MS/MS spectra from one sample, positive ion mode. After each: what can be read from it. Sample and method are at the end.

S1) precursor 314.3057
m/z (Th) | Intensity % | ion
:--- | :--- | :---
314.3058 | 100 | C19H40NO2+ (precursor)
254.2846 | 23 | C17H36N+
142.1593 | 12 | C9H20N+
170.1906 | 9 | C11H24N+
128.1436 | 2 | C8H18N+
156.1747 | 2 | C10H22N+
188.1648 | 1 | 
216.1961 | 1 | 
-> Composition C19H40NO2+; not identified further. RT 282 s.

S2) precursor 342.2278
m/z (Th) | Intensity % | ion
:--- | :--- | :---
249.1853 | 100 | C16H25O2+
278.2119 | 91 | C17H28NO2+
296.2223 | 50 | C17H30NO3+
121.1016 | 33 | C9H13+
324.2174 | 30 | C18H30NO4+
76.0401 | 24 | C2H6NO2+
137.0964 | 22 | C9H13O+
135.1171 | 16 | C10H15+
231.1749 | 15 | C16H23O+
133.1014 | 14 | C10H13+
213.1639 | 14 | C16H21+
93.0705 | 13 | C7H9+
260.2010 | 13 | 
107.0861 | 13 | C8H11+
119.0860 | 10 | C9H11+
95.0861 | 9 | C7H11+
81.0707 | 9 | C6H9+
147.1171 | 9 | C11H15+
151.1122 | 8 | C10H15O+
149.0964 | 8 | C10H13O+
83.0861 | 7 | C6H11+
153.0912 | 7 | C9H13O2+
91.0549 | 7 | C7H7+
267.1954 | 7 | 
306.2069 | 7 | C18H28NO3+
131.0858 | 7 | C10H11+
79.0550 | 7 | C6H7+
203.1796 | 7 | C15H23+
-> C18H32NO5+; most likely C18H31NO5 as [M+H]+. No structure assigned. RT 288 s.

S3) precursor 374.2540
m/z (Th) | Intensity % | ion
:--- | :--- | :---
292.2275 | 100 | C18H30NO2+
106.0505 | 90 | C3H8NO3+
356.2431 | 78 | 
310.2381 | 65 | C18H32NO3+
338.2329 | 24 | C19H32NO4+
264.2326 | 16 | C17H30NO+
88.0400 | 14 | C3H6NO2+
287.2222 | 9 | C16H31O4+
95.0862 | 6 | C7H11+
320.2216 | 6 | 
328.2485 | 6 | C18H34NO4+
135.1168 | 6 | C10H15+
109.1017 | 5 | C8H13+
81.0708 | 5 | C6H9+
255.2320 | 5 | 
121.1018 | 4 | 
205.1954 | 4 | 
83.0864 | 4 | 
149.1331 | 3 | 
97.1020 | 3 | 
148.1125 | 3 | 
223.2066 | 2 | 
93.0708 | 2 | 
-> C19H36NO6+; most likely C19H35NO6 as [M+H]+. No structure assigned. RT 289 s.
Structure candidates for C19H35NO6 [M+H]+, most likely first: O=C(O)CCCCCCCCCCCCCCC(=O)NC(CO)C(=O)O (in silico) (0.20) | something else (0.80)

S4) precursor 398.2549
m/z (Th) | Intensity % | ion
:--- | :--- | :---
106.0504 | 100 | C3H8NO3+
275.2016 | 54 | C18H27O2+
334.2375 | 54 | 
362.2322 | 49 | 
380.2445 | 44 | C21H34NO5+
316.2283 | 25 | C20H30NO2+
88.0398 | 18 | C3H6NO2+
131.0857 | 18 | C10H11+
93.0706 | 17 | C7H9+
133.1017 | 12 | C10H13+
357.2035 | 11 | 
159.1176 | 11 | C12H15+
105.0704 | 10 | C8H9+
147.1168 | 9 | C11H15+
79.0550 | 9 | C6H7+
91.0546 | 9 | C7H7+
81.0706 | 9 | C6H9+
257.1941 | 9 | 
95.0859 | 9 | C7H11+
117.0711 | 9 | C9H9+
171.1176 | 9 | C13H15+
107.0860 | 8 | C8H11+
265.1928 | 8 | 
-> C21H36NO6+; most likely C21H35NO6 as [M+H]+. No structure assigned. RT 292 s.
Structure candidates for C21H35NO6 [M+H]+, most likely first: CCCCCC(O)C=CC1CCC(=O)C1CCCCC(=O)NC(CO)C(=O)O (in silico) (0.08) | something else (0.92)

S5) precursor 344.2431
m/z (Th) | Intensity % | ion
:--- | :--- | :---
287.2222 | 100 | C16H31O4+
280.2276 | 40 | C17H30NO2+
326.2332 | 29 | C18H32NO4+
76.0401 | 23 | C2H6NO2+
269.2115 | 21 | C16H29O3+
205.1957 | 16 | C15H25+
95.0863 | 15 | C7H11+
298.2382 | 12 | C17H32NO3+
223.2061 | 12 | C15H27O+
81.0707 | 12 | C6H9+
308.2229 | 11 | C18H30NO3+
135.1173 | 11 | C10H15+
109.1018 | 10 | C8H13+
149.1329 | 9 | C11H17+
121.1017 | 9 | C9H13+
251.2011 | 7 | C16H27O2+
83.0863 | 6 | C6H11+
123.1173 | 6 | C9H15+
139.1122 | 6 | C9H15O+
268.2279 | 6 | C16H30NO2+
133.1016 | 5 | C10H13+
97.1019 | 5 | C7H13+
215.1799 | 5 | C16H23+
107.0862 | 5 | C8H11+
153.1276 | 4 | C10H17O+
93.0705 | 4 | 
125.0964 | 4 | 
97.0656 | 3 | 
-> C18H34NO5+; most likely C18H33NO5 as [M+H]+. No structure assigned. Likely class: Carboxylic acids and derivatives. RT 300 s.
Structure candidates for C18H33NO5 [M+H]+, most likely first: 16-(carboxymethylamino)-16-oxohexadecanoic acid, O=C(O)CCCCCCCCCCCCCCC(=O)NCC(=O)O (in silico) (0.22) | something else (0.78)

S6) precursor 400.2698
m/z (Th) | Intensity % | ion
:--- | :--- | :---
106.0505 | 100 | C3H8NO3+
318.2433 | 89 | C20H32NO2+
382.2594 | 80 | C21H36NO5+
336.2538 | 71 | C20H34NO3+
364.2488 | 29 | C21H34NO4+
121.1017 | 20 | C9H13+
277.2167 | 19 | C18H29O2+
135.1171 | 15 | C10H15+
88.0400 | 15 | C3H6NO2+
93.0706 | 9 | C7H9+
81.0706 | 9 | C6H9+
95.0861 | 7 | C7H11+
290.2484 | 6 | C19H32NO+
107.0862 | 6 | C8H11+
354.2640 | 6 | 
346.2390 | 5 | C21H32NO3+
79.0550 | 5 | C6H7+
300.2324 | 5 | C20H30NO+
165.1276 | 4 | C11H17O+
149.1328 | 4 | C11H17+
83.0863 | 4 | 
147.1174 | 3 | 
259.2064 | 3 | 
91.0550 | 3 | 
133.1014 | 3 | 
109.1018 | 3 | 
96.0452 | 3 | 
161.1326 | 3 | 
-> C21H38NO6+; most likely C21H37NO6 as [M+H]+. No structure assigned. RT 303 s.

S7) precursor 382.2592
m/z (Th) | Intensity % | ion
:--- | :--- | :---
318.2434 | 100 | C20H32NO2+
382.2592 | 58 | C21H36NO5+ (precursor)
336.2538 | 50 | C20H34NO3+
364.2492 | 26 | C21H34NO4+
290.2480 | 10 | 
121.1016 | 10 | C9H13+
277.2168 | 8 | C18H29O2+
300.2331 | 8 | C20H30NO+
135.1174 | 7 | C10H15+
93.0706 | 7 | C7H9+
81.0706 | 5 | C6H9+
95.0860 | 5 | C7H11+
107.0860 | 4 | C8H11+
346.2385 | 4 | 
96.0449 | 4 | 
83.0862 | 3 | 
79.0549 | 2 | 
109.1016 | 2 | 
119.0857 | 2 | 
149.1322 | 2 | 
106.0508 | 2 | 
218.1564 | 2 | 
-> Ion formula probably C21H36NO5+. Co-elutes with S6, which gives this ion as a fragment: possibly formed in the source. RT 303 s.

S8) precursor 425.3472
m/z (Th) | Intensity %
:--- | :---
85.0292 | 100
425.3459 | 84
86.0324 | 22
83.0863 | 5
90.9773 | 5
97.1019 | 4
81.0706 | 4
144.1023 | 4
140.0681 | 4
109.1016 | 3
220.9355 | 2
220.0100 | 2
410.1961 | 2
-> No confident match or formula. RT 303 s.

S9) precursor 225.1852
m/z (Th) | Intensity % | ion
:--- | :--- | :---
189.1641 | 100 | C14H21+
207.1748 | 60 | C14H23O+
133.1015 | 46 | 
109.1017 | 39 | C8H13+
95.0862 | 39 | C7H11+
97.1018 | 35 | C7H13+
81.0707 | 33 | C6H9+
147.1171 | 28 | C11H15+
119.0860 | 28 | C9H11+
123.1173 | 25 | C9H15+
107.0861 | 24 | C8H11+
165.1642 | 23 | C12H21+
83.0863 | 19 | C6H11+
93.0706 | 16 | C7H9+
105.0706 | 15 | C8H9+
163.1485 | 15 | C12H19+
161.1328 | 13 | C12H17+
111.1173 | 13 | C8H15+
121.1016 | 12 | C9H13+
151.1120 | 12 | C10H15O+
149.1328 | 11 | C11H17+
137.0967 | 11 | C9H13O+
91.0549 | 10 | C7H7+
135.1173 | 9 | C10H15+
123.0809 | 8 | C8H11O+
79.0549 | 7 | C6H7+
125.0965 | 7 | C8H13O+
97.0658 | 5 | C6H9O+
-> Composition C14H25O2+; not identified further. RT 307 s.

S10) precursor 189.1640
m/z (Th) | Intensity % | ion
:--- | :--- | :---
189.1641 | 100 | C14H21+ (precursor)
133.1016 | 50 | C10H13+
119.0861 | 44 | C9H11+
147.1173 | 36 | C11H15+
105.0704 | 23 | C8H9+
107.0861 | 21 | C8H11+
95.0860 | 19 | C7H11+
91.0550 | 17 | C7H7+
161.1333 | 13 | C12H17+
148.0872 | 11 | 
121.9733 | 11 | 
121.1017 | 10 | C9H13+
118.9498 | 10 | 
81.0707 | 9 | C6H9+
93.0706 | 9 | C7H9+
109.1019 | 9 | C8H13+
107.0608 | 6 | 
120.9652 | 4 | 
172.0874 | 4 | 
131.0857 | 4 | C10H11+
79.0549 | 3 | C6H7+
78.9312 | 3 | 
-> Composition C14H21+; not identified further. Possibly formed in the source. RT 307 s.

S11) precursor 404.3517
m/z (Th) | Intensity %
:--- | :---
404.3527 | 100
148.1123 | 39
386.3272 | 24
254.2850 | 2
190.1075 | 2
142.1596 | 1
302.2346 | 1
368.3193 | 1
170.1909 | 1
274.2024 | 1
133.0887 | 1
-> No annotation. RT 311 s.

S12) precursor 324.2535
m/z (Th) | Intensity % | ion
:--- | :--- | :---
324.2538 | 100 | C19H34NO3+ (precursor)
306.2432 | 88 | C19H32NO2+
288.2323 | 23 | 
277.2165 | 13 | C18H29O2+
270.2219 | 9 | C19H28N+
121.1017 | 8 | C9H13+
289.2159 | 8 | 
135.1173 | 7 | C10H15+
81.0706 | 7 | C6H9+
93.0704 | 6 | C7H9+
133.1015 | 4 | C10H13+
95.0861 | 4 | C7H11+
105.0704 | 4 | C8H9+
147.1169 | 4 | C11H15+
109.1017 | 4 | C8H13+
278.2486 | 3 | 
149.1332 | 3 | 
163.1127 | 3 | 
194.1541 | 3 | 
173.1327 | 3 | 
145.1014 | 3 | 
107.0862 | 3 | 
83.0861 | 2 | 
271.2067 | 2 | 
161.1329 | 2 | 
79.0548 | 2 | 
177.1277 | 2 | 
159.1175 | 2 | 
-> Composition C19H34NO3+; not identified further. RT 312 s.

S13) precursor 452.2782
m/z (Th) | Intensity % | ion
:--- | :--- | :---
311.2585 | 100 | C19H35O3+
81.0706 | 13 | C6H9+
83.0862 | 12 | C6H11+
135.1173 | 8 | C10H15+
95.0863 | 8 | C7H11+
121.1018 | 7 | C9H13+
93.0708 | 6 | C7H9+
123.1176 | 4 | C9H15+
97.1019 | 4 | 
109.1020 | 3 | 
219.2119 | 2 | 
81.0668 | 2 | 
77.0726 | 2 | 
-> lysophosphatidylethanolamine; LPE 16:1; C21H42NO7P; [M+H]+. RT 312 s.

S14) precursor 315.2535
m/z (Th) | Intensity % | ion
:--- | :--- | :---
95.0862 | 100 | C7H11+
81.0706 | 98 | C6H9+
109.1018 | 54 | C8H13+
279.2321 | 48 | C18H31O2+
123.1173 | 32 | C9H15+
175.1484 | 20 | 
137.1329 | 17 | C10H17+
121.1015 | 15 | C9H13+
93.0706 | 14 | C7H9+
195.1384 | 14 | 
135.1173 | 13 | C10H15+
173.1328 | 12 | C13H17+
133.1016 | 12 | C10H13+
149.1329 | 12 | C11H17+
119.0856 | 12 | C9H11+
107.0863 | 11 | C8H11+
83.0865 | 10 | C6H11+
193.1587 | 10 | 
79.0550 | 10 | C6H7+
147.1173 | 8 | C11H15+
159.1176 | 8 | C12H15+
151.1488 | 7 | C11H19+
97.1019 | 7 | C7H13+
105.0707 | 7 | C8H9+
243.2113 | 7 | C18H27+
261.2230 | 6 | C18H29O+
131.0860 | 6 | C10H11+
161.1332 | 6 | C12H17+
-> C18H35O4+; most likely C18H34O4 as [M+H]+. No structure assigned. RT 314 s.
Structure candidates for C18H34O4 [M+H]+, most likely first: 18-hydroxy-(9,10)-epoxy-octadecanoate, O=C(O)CCCCCCCC1OC1CCCCCCCCO (0.10) | something else (0.90)

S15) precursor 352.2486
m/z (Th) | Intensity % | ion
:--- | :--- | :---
306.2432 | 100 | C19H32NO2+
277.2168 | 79 | C18H29O2+
121.1016 | 55 | C9H13+
135.1171 | 39 | C10H15+
324.2532 | 29 | 
288.2325 | 26 | C19H30NO+
81.0706 | 20 | C6H9+
95.0862 | 18 | C7H11+
93.0705 | 18 | C7H9+
107.0859 | 13 | C8H11+
334.2416 | 12 | 
133.1016 | 12 | C10H13+
289.2168 | 11 | C19H29O2+
109.1014 | 10 | C8H13+
149.1331 | 10 | C11H17+
259.2068 | 9 | C18H27O+
295.2271 | 9 | C18H31O3+
83.0863 | 9 | C6H11+
161.1332 | 9 | C12H17+
163.1122 | 9 | C11H15O+
79.0549 | 9 | C6H7+
159.1175 | 8 | C12H15+
91.0549 | 8 | C7H7+
270.2230 | 8 | C19H28N+
119.0858 | 8 | C9H11+
145.1017 | 7 | C11H13+
147.1175 | 7 | C11H15+
97.1019 | 7 | C7H13+
-> Composition C20H34NO4+; not identified further. RT 316 s.

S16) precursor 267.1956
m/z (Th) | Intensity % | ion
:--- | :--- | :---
249.1854 | 100 | C16H25O2+
121.1017 | 52 | C9H13+
137.0964 | 47 | C9H13O+
133.1013 | 37 | C10H13+
135.1170 | 32 | C10H15+
93.0705 | 30 | C7H9+
213.1645 | 27 | C16H21+
151.1127 | 26 | C10H15O+
107.0860 | 24 | C8H11+
81.0706 | 24 | C6H9+
220.9077 | 22 | 
267.1973 | 21 | C16H27O3+ (precursor)
231.1761 | 21 | C16H23O+
147.1178 | 18 | C11H15+
95.0866 | 18 | C7H11+
202.8967 | 18 | 
149.0971 | 16 | C10H13O+
83.0865 | 15 | C6H11+
91.0552 | 15 | C7H7+
79.0553 | 14 | C6H7+
153.0918 | 14 | 
119.0869 | 12 | C9H11+
109.1020 | 12 | C8H13+
135.0810 | 11 | C9H11O+
131.0866 | 11 | C10H11+
203.1810 | 10 | C15H23+
99.0813 | 9 | C6H11O+
149.1342 | 7 | C11H17+
-> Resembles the [M+H-2H2O]+ spectrum of FA 18:2;O3 (m/z 293.2111); the precursor differs by -C2H2. That gives C16H27O3+. The formula is firmer than the structure. RT 320 s.

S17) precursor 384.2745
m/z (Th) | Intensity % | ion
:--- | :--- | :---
90.0556 | 100 | C3H8NO2+
320.2589 | 65 | C20H34NO2+
277.2165 | 55 | C18H29O2+
338.2699 | 46 | C20H36NO3+
366.2639 | 29 | 
121.1015 | 27 | C9H13+
135.1174 | 20 | C10H15+
81.0705 | 14 | C6H9+
93.0706 | 12 | C7H9+
95.0862 | 11 | C7H11+
149.1327 | 10 | C11H17+
107.0860 | 9 | C8H11+
79.0550 | 8 | C6H7+
259.2065 | 7 | C18H27O+
295.2285 | 7 | C18H31O3+
83.0863 | 7 | C6H11+
276.2330 | 7 | C18H30NO+
133.1017 | 6 | C10H13+
348.2553 | 5 | C21H34NO3+
119.0860 | 4 | C9H11+
165.1279 | 4 | 
151.1121 | 4 | 
91.0550 | 3 | 
241.1954 | 3 | 
123.1175 | 3 | 
177.1279 | 3 | 
109.1016 | 3 | 
161.1335 | 3 | 
-> C21H38NO5+; most likely C21H37NO5 as [M+H]+. No structure assigned. RT 324 s.

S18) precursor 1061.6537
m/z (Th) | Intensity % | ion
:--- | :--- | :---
104.1076 | 100 | C5H14NO+
483.2480 | 52 | 
542.3225 | 41 | 
146.9819 | 15 | C2H5NaO4P+
86.0972 | 9 | C5H12N+
1007.4221 | 3 | 
357.1996 | 3 | 
127.0885 | 3 | 
242.0620 | 3 | 
164.8711 | 3 | 
-> Composition C52H100N2NaO14P2+; not identified further. Likely class: Glycerophospholipids. RT 331 s.

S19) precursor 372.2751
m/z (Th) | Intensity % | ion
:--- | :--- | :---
315.2534 | 100 | C18H35O4+
308.2587 | 38 | C19H34NO2+
354.2643 | 29 | C20H36NO4+
76.0401 | 23 | C2H6NO2+
297.2428 | 20 | C18H33O3+
95.0862 | 18 | C7H11+
81.0706 | 15 | C6H9+
336.2540 | 12 | C20H34NO3+
233.2267 | 11 | C17H29+
251.2372 | 11 | C17H31O+
109.1017 | 11 | C8H13+
121.1016 | 11 | C9H13+
135.1172 | 10 | C10H15+
279.2324 | 10 | C18H31O2+
326.2694 | 10 | C19H36NO3+
149.1327 | 8 | C11H17+
83.0863 | 8 | C6H11+
97.1018 | 7 | C7H13+
123.1171 | 6 | C9H15+
163.1484 | 5 | C12H19+
296.2591 | 5 | C18H34NO2+
261.2216 | 5 | C18H29O+
139.1119 | 5 | C9H15O+
177.1641 | 4 | C13H21+
153.1276 | 4 | C10H17O+
107.0861 | 4 | C8H11+
125.0965 | 4 | C8H13O+
161.1329 | 4 | 
-> C20H38NO5+; most likely C20H37NO5 as [M+H]+. No structure assigned. RT 332 s.
Structure candidates for C20H37NO5 [M+H]+, most likely first: 18-(carboxymethylamino)-18-oxooctadecanoic acid, O=C(O)CCCCCCCCCCCCCCCCC(=O)NCC(=O)O (in silico) (0.23) | something else (0.77)

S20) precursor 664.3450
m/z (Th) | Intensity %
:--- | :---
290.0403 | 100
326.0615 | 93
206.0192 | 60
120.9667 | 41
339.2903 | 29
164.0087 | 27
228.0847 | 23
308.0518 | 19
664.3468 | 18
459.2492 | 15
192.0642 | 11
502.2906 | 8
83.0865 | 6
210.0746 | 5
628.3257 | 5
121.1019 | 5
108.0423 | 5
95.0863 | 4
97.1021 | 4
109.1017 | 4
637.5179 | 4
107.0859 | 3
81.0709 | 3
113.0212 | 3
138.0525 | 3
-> No annotation. RT 334 s.

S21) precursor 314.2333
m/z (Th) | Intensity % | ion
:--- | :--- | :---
106.0505 | 100 | C3H8NO3+
121.1016 | 17 | C9H13+
88.0401 | 11 | C3H6NO2+
314.2355 | 10 | C17H32NO4+ (precursor)
109.1018 | 9 | C8H13+
191.1799 | 9 | C14H23+
95.0863 | 7 | C7H11+
135.1174 | 7 | C10H15+
81.0707 | 5 | C6H9+
79.0551 | 5 | C6H7+
107.0862 | 5 | C8H11+
93.0707 | 4 | C7H9+
149.1332 | 3 | 
296.2252 | 3 | 
76.9329 | 3 | 
97.0655 | 3 | 
307.7257 | 3 | 
83.0864 | 3 | 
268.2336 | 3 | 
123.1181 | 2 | 
138.8365 | 2 | 
263.3148 | 2 | 
118.1372 | 2 | 
-> Composition C17H32NO4+; not identified further. Likely class: Carboxylic acids and derivatives. RT 336 s.

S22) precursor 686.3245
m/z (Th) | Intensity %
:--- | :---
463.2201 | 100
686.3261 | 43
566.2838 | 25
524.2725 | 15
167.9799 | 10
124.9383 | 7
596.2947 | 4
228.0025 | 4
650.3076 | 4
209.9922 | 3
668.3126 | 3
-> Unassigned. RT 339 s.

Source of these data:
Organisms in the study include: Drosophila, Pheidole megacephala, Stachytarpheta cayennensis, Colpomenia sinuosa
Instrument: Q Exactive
Extract: methanol-water (4:1)
Method: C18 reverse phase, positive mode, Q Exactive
Material: insect
Latitude and longitude as deposited: 21.63 N, 158.04 W
Title: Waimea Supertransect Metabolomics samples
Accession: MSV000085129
